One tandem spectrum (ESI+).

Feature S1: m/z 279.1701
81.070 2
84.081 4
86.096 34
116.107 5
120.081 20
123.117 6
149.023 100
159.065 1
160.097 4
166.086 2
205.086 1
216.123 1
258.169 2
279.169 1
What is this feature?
Ion C15H23N2O3+, likely [M+H]+ of C15H22N2O3; structure open. Likely class: Carboxylic acids and derivatives. Retention time: 121 s.
Assigned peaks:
279.169 precursor
149.023 C8H5O3+
123.117 C9H15+
120.081 C8H10N+
116.107 C6H14NO+
86.096 C5H12N+
84.081 C5H10N+

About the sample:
Organism or sample type: Homo sapiens
Acquired on: Q Exactive
Method: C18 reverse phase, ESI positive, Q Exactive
Extract: methanol-water (1:1)
Material: tooth powder
Clinical group: no disease reported
Title: phase2 1000 teeth
